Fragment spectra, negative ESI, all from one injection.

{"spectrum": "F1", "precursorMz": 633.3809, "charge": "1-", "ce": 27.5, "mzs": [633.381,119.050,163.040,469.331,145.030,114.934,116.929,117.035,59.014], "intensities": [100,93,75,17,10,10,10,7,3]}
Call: Likely formula C39H54O7 ([M-H]-, ion C39H53O7-). Likely class: Prenol lipids. (p = 0.92).
Peaks: 633.381 C39H53O7- (precursor) | 469.331 C30H45O4- loss of C9H8O3 | 163.040 C9H7O3- | 145.030 C9H5O2- | 119.050 C8H7O- | 117.035 C8H5O-

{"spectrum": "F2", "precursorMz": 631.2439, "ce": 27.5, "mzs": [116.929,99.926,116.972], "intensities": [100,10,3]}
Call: Not annotated.

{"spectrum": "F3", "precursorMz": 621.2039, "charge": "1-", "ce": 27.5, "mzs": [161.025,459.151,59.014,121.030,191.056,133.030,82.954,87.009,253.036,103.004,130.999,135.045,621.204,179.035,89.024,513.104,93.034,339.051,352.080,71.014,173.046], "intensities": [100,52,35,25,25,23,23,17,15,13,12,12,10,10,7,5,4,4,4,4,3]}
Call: Likely formula C26H38O17 ([M-H]-, ion C26H37O17-). (p = 0.97).
Peaks: 621.204 C26H37O17- (precursor) | 459.151 C20H27O12- loss of C6H10O5 | 339.051 C18H11O7- | 253.036 C11H9O7- | 191.056 C7H11O6- | 179.035 C9H7O4- | 161.025 C9H5O3- | 135.045 C8H7O2- | 133.030 C8H5O2- | 130.999 C4H3O5- | 121.030 C7H5O2- | 103.004 C3H3O4- | 93.034 C6H5O- | 89.024 C3H5O3- | 87.009 C3H3O3- | 59.014 C2H3O2-

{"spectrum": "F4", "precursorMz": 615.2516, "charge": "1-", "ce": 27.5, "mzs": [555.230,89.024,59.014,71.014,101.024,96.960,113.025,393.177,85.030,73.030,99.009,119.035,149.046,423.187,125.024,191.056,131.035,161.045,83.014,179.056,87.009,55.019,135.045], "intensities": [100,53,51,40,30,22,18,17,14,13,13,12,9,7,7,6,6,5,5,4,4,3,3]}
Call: Likely formula C23H40O15 ([M+CH3COO]-, ion C25H43O17-). (p = 0.93).
Peaks: 555.230 C23H39O15- loss of C2H4O2 | 423.187 C18H31O11- loss of C7H12O6 | 393.177 C17H29O10- | 191.056 C7H11O6- | 179.056 C6H11O6- | 161.045 C6H9O5- | 149.046 C5H9O5- | 131.035 C5H7O4- | 125.024 C6H5O3- | 119.035 C4H7O4- | 113.025 C5H5O3- | 101.024 C4H5O3- | 99.009 C4H3O3- | 89.024 C3H5O3- | 85.030 C4H5O2- | 83.014 C4H3O2- | 73.030 C3H5O2- | 71.014 C3H3O2- | 59.014 C2H3O2-

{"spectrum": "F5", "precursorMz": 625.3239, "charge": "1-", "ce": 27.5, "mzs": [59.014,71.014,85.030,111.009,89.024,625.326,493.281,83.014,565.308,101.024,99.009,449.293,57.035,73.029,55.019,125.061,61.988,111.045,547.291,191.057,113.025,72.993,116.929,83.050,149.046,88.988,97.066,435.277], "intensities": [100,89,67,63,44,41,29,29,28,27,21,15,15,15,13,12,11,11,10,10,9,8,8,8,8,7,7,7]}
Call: Ion formula C32H49O12-; adduct and structure open. (p = 0.99).
Peaks: 625.326 C32H49O12- (precursor) | 547.291 C30H43O9- loss of C2H6O3 | 493.281 C27H41O8- loss of C5H8O4 | 435.277 C25H39O6- loss of C7H10O6 | 191.057 C7H11O6- | 149.046 C5H9O5- | 125.061 C7H9O2- | 113.025 C5H5O3- | 111.045 C6H7O2- | 111.009 C5H3O3- | 101.024 C4H5O3- | 99.009 C4H3O3- | 97.066 C6H9O- | 89.024 C3H5O3- | 88.988 C2HO4- | 85.030 C4H5O2- | 83.050 C5H7O- | 83.014 C4H3O2- | 73.029 C3H5O2- | 72.993 C2HO3- | 71.014 C3H3O2- | 59.014 C2H3O2- | 57.035 C3H5O- | 55.019 C3H3O-

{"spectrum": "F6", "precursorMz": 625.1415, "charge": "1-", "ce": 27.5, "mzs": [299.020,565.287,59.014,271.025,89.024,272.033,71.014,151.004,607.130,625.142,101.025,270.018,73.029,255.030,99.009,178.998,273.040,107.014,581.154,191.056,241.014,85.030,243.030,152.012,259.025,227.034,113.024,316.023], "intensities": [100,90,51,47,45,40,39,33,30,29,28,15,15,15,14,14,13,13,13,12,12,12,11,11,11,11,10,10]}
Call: Likely formula C27H30O17 ([M-H]-, ion C27H29O17-). (p = 0.99).
Peaks: 625.142 C27H29O17- (precursor) | 607.130 C27H27O16- loss of H2O | 581.154 C26H29O15- loss of CO2 | 316.023 C15H8O8-• | 273.040 C14H9O6- | 272.033 C14H8O6-• | 259.025 C13H7O6- | 243.030 C13H7O5- | 227.034 C13H7O4- | 191.056 C7H11O6- | 152.012 C7H4O4-• | 113.024 C5H5O3- | 101.025 C4H5O3- | 99.009 C4H3O3- | 89.024 C3H5O3- | 85.030 C4H5O2- | 73.029 C3H5O2- | 71.014 C3H3O2- | 59.014 C2H3O2-

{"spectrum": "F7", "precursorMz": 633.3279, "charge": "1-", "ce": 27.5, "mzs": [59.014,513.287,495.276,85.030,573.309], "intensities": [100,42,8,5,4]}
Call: The ion is best explained as C34H49O11-.
Peaks: 573.309 C32H45O9- loss of C2H4O2 | 513.287 C30H41O7- loss of C4H8O4 | 495.276 C30H39O6- loss of C4H10O5 | 85.030 C4H5O2- | 59.014 C2H3O2-

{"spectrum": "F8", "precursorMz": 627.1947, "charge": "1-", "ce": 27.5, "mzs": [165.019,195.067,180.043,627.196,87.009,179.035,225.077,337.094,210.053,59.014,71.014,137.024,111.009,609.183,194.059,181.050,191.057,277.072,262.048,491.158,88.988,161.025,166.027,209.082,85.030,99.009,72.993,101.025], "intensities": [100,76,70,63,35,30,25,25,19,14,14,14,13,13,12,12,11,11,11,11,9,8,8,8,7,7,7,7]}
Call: Ion formula C28H35O16-; adduct and structure open. (p = 0.97).
Peaks: 627.196 C28H35O16- (precursor) | 609.183 C28H33O15- loss of H2O | 491.158 C24H27O11- loss of C4H8O5 | 337.094 C16H17O8- | 277.072 C14H13O6- | 262.048 C13H10O6-• | 225.077 C11H13O5- | 210.053 C10H10O5-• | 209.082 C11H13O4- | 195.067 C10H11O4- | 194.059 C10H10O4-• | 191.057 C7H11O6- | 181.050 C9H9O4- | 180.043 C9H8O4-• | 179.035 C9H7O4- | 165.019 C8H5O4- | 161.025 C9H5O3- | 137.024 C7H5O3- | 111.009 C5H3O3- | 101.025 C4H5O3- | 99.009 C4H3O3- | 88.988 C2HO4- | 87.009 C3H3O3- | 85.030 C4H5O2- | 72.993 C2HO3- | 71.014 C3H3O2- | 59.014 C2H3O2-

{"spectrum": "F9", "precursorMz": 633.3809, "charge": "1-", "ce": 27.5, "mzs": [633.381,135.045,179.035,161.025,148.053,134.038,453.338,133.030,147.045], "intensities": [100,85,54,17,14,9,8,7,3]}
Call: Likely formula C39H54O7 ([M-H]-, ion C39H53O7-). Likely class: Prenol lipids. (p = 1.00).
Peaks: 633.381 C39H53O7- (precursor) | 453.338 C30H45O3- loss of C9H8O4 | 179.035 C9H7O4- | 161.025 C9H5O3- | 148.053 C9H8O2-• | 135.045 C8H7O2- | 134.038 C8H6O2-• | 133.030 C8H5O2-
Ranked candidates for C39H54O7 [M-H]-: Myriceric acid B, CC1(C)CCC2(C(=O)O)CCC3(COC(=O)C=Cc4ccc(O)c(O)c4)C(=CCC4C5(C)CCC(O)C(C)(C)C5CCC43C)C2C1 0.12 | 2-O-caffeoyl maslinic acid, CC1(C)CCC2(C(=O)O)CCC3(C)C(=CCC4C5(C)CC(OC(=O)C=Cc6ccc(O)c(O)c6)C(O)C(C)(C)C5CCC43C)C2C1 0.05 | CC1CCC2(C(=O)O)CCC3(COC(=O)C=Cc4ccc(O)c(O)c4)C(=CCC4C5(C)CCC(O)C(C)(C)C5CCC43C)C2C1C (in silico) 0.03 | something else 0.80

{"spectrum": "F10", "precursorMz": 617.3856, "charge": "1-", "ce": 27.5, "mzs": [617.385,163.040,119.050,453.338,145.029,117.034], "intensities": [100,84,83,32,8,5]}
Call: Ion formula C39H53O6-; adduct and structure open. Likely class: Prenol lipids. (p = 1.00).
Peaks: 617.385 C39H53O6- (precursor) | 453.338 C30H45O3- loss of C9H8O3 | 163.040 C9H7O3- | 145.029 C9H5O2- | 119.050 C8H7O- | 117.034 C8H5O-

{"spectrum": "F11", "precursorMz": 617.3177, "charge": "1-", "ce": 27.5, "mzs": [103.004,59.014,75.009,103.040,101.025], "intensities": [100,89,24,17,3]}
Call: The ion is best explained as C30H49O13-.
Peaks: 103.040 C4H7O3- | 103.004 C3H3O4- | 75.009 C2H3O3- | 59.014 C2H3O2-

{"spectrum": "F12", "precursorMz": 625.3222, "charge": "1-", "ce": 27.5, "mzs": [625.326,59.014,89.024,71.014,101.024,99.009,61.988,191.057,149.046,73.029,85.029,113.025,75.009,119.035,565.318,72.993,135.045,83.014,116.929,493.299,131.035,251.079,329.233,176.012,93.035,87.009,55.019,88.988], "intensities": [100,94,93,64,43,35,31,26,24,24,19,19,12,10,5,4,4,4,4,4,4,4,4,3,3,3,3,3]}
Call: Ion formula C32H49O12-; adduct and structure open. (p = 0.99).
Peaks: 625.326 C32H49O12- (precursor) | 191.057 C7H11O6- | 149.046 C5H9O5- | 135.045 C8H7O2- | 119.035 C4H7O4- | 113.025 C5H5O3- | 101.024 C4H5O3- | 99.009 C4H3O3- | 89.024 C3H5O3- | 85.029 C4H5O2- | 83.014 C4H3O2- | 75.009 C2H3O3- | 73.029 C3H5O2- | 72.993 C2HO3- | 71.014 C3H3O2- | 59.014 C2H3O2-

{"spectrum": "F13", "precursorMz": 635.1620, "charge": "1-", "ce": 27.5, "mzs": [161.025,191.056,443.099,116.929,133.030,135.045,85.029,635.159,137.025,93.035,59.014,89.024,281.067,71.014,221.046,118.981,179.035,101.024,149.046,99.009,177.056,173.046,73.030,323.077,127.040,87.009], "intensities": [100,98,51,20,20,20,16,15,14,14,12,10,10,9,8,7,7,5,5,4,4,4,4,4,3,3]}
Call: Ion formula C29H31O16-; adduct and structure open. (p = 1.00).
Peaks: 635.159 C29H31O16- (precursor) | 443.099 C22H19O10- loss of C7H12O6 | 281.067 C13H13O7- | 221.046 C11H9O5- | 191.056 C7H11O6- | 179.035 C9H7O4- | 177.056 C10H9O3- | 161.025 C9H5O3- | 149.046 C5H9O5- | 137.025 C7H5O3- | 135.045 C8H7O2- | 133.030 C8H5O2- | 101.024 C4H5O3- | 99.009 C4H3O3- | 93.035 C6H5O- | 89.024 C3H5O3- | 85.029 C4H5O2- | 71.014 C3H3O2- | 59.014 C2H3O2-

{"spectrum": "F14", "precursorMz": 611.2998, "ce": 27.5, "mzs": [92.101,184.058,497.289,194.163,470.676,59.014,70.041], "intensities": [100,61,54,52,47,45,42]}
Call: No annotation.

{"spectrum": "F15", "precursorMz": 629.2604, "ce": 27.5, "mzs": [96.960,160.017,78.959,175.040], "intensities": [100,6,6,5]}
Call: No annotation.

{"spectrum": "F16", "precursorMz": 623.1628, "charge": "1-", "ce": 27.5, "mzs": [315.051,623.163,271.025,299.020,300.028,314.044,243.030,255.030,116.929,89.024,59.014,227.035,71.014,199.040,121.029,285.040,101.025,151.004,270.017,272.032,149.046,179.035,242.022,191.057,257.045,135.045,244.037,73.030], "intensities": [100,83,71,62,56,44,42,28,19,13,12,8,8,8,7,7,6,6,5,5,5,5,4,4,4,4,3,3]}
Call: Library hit: isorhamnetin-3-O-rutinoside; C28H32O16; [M-H]-; COc1cc(-c2oc3cc(O)cc(O)c3c(=O)c2OC2OC(COC3OC(C)C(O)C(O)C3O)C(O)C(O)C2O)ccc1O. Ambiguous: COc1cc(-c2oc3cc(O)cc(O)c3c(=O)c2OCC2OC(OC3OC(C)C(O)C(O)C3O)C(O)C(O)C2O)ccc1O fits too.
Peaks: 623.163 C28H31O16- (precursor) | 315.051 C16H11O7- | 314.044 C16H10O7-• | 300.028 C15H8O7-• | 285.040 C15H9O6- | 257.045 C14H9O5- | 243.030 C13H7O5- | 227.035 C13H7O4- | 199.040 C12H7O3-

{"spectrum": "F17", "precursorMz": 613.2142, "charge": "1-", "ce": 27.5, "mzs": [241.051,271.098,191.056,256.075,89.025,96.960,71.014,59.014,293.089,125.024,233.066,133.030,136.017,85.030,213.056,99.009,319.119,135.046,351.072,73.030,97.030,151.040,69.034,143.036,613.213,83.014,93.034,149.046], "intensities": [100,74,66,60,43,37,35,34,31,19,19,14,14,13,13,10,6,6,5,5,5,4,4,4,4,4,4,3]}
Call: Likely formula C28H38O15 ([M-H]-, ion C28H37O15-). Likely class: Stilbenes. (p = 0.98).
Peaks: 613.213 C28H37O15- (precursor) | 351.072 C16H15O9- | 319.119 C17H19O6- | 271.098 C16H15O4- | 256.075 C15H12O4-• | 241.051 C14H9O4- | 233.066 C9H13O7- | 213.056 C13H9O3- | 191.056 C7H11O6- | 151.040 C8H7O3- | 136.017 C7H4O3-• | 135.046 C8H7O2- | 133.030 C8H5O2- | 125.024 C6H5O3- | 99.009 C4H3O3- | 97.030 C5H5O2- | 89.025 C3H5O3- | 85.030 C4H5O2- | 73.030 C3H5O2- | 71.014 C3H3O2- | 59.014 C2H3O2-
Ranked candidates for C28H38O15 [M-H]-: COc1cc(C(CO)C(O)c2ccc(OC3OC(COC4OCC(O)(CO)C4O)C(O)C(O)C3O)c(OC)c2)ccc1O (in silico) 0.19 | COc1cc(C(O)C(CO)c2ccc(OC3OC(COC4OCC(O)(CO)C4O)C(O)C(O)C3O)c(OC)c2)ccc1O (in silico) 0.03 | something else 0.78

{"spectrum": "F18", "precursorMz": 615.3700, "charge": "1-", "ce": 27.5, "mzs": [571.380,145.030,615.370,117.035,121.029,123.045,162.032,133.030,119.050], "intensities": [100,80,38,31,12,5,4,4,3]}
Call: Likely formula C39H52O6 ([M-H]-, ion C39H51O6-). (p = 0.97).
Peaks: 615.370 C39H51O6- (precursor) | 571.380 C38H51O4- loss of CO2 | 145.030 C9H5O2- | 123.045 C7H7O2- | 121.029 C7H5O2- | 117.035 C8H5O-

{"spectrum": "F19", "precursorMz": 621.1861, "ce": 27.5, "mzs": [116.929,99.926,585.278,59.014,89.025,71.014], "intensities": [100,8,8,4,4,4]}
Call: No annotation.

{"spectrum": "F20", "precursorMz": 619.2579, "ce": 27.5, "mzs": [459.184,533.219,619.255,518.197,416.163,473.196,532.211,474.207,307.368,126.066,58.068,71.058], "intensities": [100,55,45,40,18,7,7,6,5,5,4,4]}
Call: Not annotated.

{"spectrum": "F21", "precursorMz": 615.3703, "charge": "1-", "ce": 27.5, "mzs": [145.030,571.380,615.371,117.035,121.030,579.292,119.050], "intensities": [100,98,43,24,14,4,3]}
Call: Likely formula C39H52O6 ([M-H]-, ion C39H51O6-). (p = 0.97).
Peaks: 615.371 C39H51O6- (precursor) | 571.380 C38H51O4- loss of CO2 | 145.030 C9H5O2- | 121.030 C7H5O2- | 117.035 C8H5O-

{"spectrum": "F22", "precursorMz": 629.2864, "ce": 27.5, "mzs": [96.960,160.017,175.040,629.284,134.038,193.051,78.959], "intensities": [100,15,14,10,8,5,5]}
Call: Unknown.

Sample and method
Species named by the depositors: Crataegus pinnatifida
Instrument: Q Exactive
Project: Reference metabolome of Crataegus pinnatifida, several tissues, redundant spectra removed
